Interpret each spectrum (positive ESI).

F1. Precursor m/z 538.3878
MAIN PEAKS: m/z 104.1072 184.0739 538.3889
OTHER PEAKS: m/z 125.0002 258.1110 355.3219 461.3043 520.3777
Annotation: Fragments: 520.3777 C27H55NO6P+, 184.0739 C5H15NO4P+, 104.1072 C5H14NO+. [M+H]+ of LPC 19:0, C27H56NO7P (rule-based lipid annotation). Branching and the place of the chain on the backbone are not determined. Retention 9.9 min.

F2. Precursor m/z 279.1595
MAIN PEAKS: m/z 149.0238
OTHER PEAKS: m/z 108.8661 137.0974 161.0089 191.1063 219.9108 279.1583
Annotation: C16H23O4+; most likely C16H22O4 as [M+H]+. No structure assigned. Likely class: Benzene and substituted derivatives. Retention 9.9 min.
Possible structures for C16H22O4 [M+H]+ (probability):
- Dibutyl phthalate, CCCCOC(=O)c1ccccc1C(=O)OCCCC (0.30)
- Octyl hydrogen phthalate, CCCCCCCCOC(=O)c1ccccc1C(=O)O (0.06)
- Diisobutyl phthalate, CC(C)COC(=O)c1ccccc1C(=O)OCC(C)C (0.05)
- other (0.59)

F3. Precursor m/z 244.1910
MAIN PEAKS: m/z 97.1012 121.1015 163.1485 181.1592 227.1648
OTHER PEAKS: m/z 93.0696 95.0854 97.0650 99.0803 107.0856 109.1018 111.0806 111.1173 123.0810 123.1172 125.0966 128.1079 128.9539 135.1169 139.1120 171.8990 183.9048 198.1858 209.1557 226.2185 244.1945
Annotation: Peaks explained: 181.1592 C12H21O+, 163.1485 C12H19+. Composition C13H26NO3+; not identified further. Retention 10.3 min.

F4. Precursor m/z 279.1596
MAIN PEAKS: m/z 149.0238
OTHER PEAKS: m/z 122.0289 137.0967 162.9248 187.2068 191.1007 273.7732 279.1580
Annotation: C16H23O4+; most likely C16H22O4 as [M+H]+. No structure assigned. Likely class: Benzene and substituted derivatives. Retention 10.6 min.
Possible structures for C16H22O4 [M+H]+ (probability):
- Dibutyl phthalate, CCCCOC(=O)c1ccccc1C(=O)OCCCC (0.30)
- Diisobutyl phthalate, CC(C)COC(=O)c1ccccc1C(=O)OCC(C)C (0.06)
- Octyl hydrogen phthalate, CCCCCCCCOC(=O)c1ccccc1C(=O)O (0.04)
- other (0.60)

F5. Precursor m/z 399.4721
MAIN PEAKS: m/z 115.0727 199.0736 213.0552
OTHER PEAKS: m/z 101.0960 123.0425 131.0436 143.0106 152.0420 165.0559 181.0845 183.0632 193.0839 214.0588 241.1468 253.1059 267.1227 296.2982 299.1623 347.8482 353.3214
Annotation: Not annotated. Retention 10.8 min.

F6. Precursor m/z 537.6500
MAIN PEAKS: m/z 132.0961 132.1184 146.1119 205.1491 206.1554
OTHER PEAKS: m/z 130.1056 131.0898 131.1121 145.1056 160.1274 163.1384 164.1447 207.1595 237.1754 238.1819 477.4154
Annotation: No annotation. Retention 11.0 min.

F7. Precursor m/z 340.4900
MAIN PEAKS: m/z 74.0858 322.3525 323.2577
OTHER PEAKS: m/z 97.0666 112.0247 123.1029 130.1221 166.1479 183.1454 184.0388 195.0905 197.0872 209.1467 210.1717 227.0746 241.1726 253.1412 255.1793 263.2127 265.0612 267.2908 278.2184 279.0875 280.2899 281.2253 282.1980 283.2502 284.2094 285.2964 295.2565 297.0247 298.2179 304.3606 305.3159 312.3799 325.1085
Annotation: Unknown. Retention 11.1 min.

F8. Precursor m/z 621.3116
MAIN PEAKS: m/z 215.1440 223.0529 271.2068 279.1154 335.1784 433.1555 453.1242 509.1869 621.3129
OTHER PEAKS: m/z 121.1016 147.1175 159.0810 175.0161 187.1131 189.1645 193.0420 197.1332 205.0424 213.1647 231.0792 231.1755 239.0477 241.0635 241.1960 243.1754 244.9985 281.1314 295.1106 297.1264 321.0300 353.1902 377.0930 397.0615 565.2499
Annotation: Fragments: 509.1869 C25H35O7P2+, 453.1242 C21H27O7P2+, 271.2068 C19H27O+. C33H51O7P2+; most likely C33H50O7P2 as [M+H]+. No structure assigned. Likely class: Benzene and substituted derivatives. Retention 12.0 min.
Possible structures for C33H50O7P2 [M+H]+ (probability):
- CC(C)(C)c1ccc(OP2OCC3(CO2)COP(=O)(Oc2ccc(C(C)(C)C)cc2C(C)(C)C)OC3)c(C(C)(C)C)c1 (0.30)
- CC(C)(C)c1ccc(OP2(=O)OCC3(CO2)COP(=O)(c2ccc(C(C)(C)C)cc2C(C)(C)C)OC3)c(C(C)(C)C)c1 (in silico) (0.04)
- other (0.66)

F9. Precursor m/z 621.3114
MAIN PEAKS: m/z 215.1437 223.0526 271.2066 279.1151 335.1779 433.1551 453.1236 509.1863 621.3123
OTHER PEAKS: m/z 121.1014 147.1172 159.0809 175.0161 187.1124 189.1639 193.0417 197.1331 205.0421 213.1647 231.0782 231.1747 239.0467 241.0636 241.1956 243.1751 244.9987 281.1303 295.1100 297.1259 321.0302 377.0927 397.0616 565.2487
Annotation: Assigned ions: 509.1863 C25H35O7P2+, 271.2066 C19H27O+. C33H51O7P2+; most likely C33H50O7P2 as [M+H]+. No structure assigned. Likely class: Benzene and substituted derivatives. Retention 12.1 min.
Possible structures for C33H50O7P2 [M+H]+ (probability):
- CC(C)(C)c1ccc(OP2OCC3(CO2)COP(=O)(Oc2ccc(C(C)(C)C)cc2C(C)(C)C)OC3)c(C(C)(C)C)c1 (0.30)
- CC(C)(C)c1ccc(OP2(=O)OCC3(CO2)COP(=O)(c2ccc(C(C)(C)C)cc2C(C)(C)C)OC3)c(C(C)(C)C)c1 (in silico) (0.04)
- other (0.66)

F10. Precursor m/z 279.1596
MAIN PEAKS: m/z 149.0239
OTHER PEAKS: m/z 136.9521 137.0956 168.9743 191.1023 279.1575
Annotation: C16H23O4+; most likely C16H22O4 as [M+H]+. No structure assigned. Likely class: Benzene and substituted derivatives. Retention 12.7 min.
Possible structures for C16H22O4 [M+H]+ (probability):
- Dibutyl phthalate, CCCCOC(=O)c1ccccc1C(=O)OCCCC (0.30)
- Octyl hydrogen phthalate, CCCCCCCCOC(=O)c1ccccc1C(=O)O (0.05)
- Diisobutyl phthalate, CC(C)COC(=O)c1ccccc1C(=O)OCC(C)C (0.05)
- other (0.60)

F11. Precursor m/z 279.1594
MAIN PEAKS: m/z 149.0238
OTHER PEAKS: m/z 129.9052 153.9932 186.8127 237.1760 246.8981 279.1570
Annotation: C16H23O4+; most likely C16H22O4 as [M+H]+. No structure assigned. Likely class: Benzene and substituted derivatives. Retention 13.6 min.
Possible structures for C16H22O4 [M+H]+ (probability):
- Dibutyl phthalate, CCCCOC(=O)c1ccccc1C(=O)OCCCC (0.21)
- Diisobutyl phthalate, CC(C)COC(=O)c1ccccc1C(=O)OCC(C)C (0.06)
- Octyl hydrogen phthalate, CCCCCCCCOC(=O)c1ccccc1C(=O)O (0.06)
- other (0.67)

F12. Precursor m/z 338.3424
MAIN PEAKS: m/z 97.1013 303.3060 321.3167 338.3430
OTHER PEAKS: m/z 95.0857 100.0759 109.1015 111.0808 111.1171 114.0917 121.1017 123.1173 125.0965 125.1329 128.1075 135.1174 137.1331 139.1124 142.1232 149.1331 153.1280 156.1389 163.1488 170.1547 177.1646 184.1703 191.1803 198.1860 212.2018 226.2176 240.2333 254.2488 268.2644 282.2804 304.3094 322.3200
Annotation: Losses: H3N (ammonia) to 321.3167. FA 22:1 amide, C22H43NO, [M+H]+ (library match). Double-bond position and branching are not determined. (fatty acid amide). Retention 13.7 min.

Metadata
Acquired on: LTQ Velos ETD
Run type: pooled QC
Method: LC-MS/MS lipidomics, positive mode
Dataset: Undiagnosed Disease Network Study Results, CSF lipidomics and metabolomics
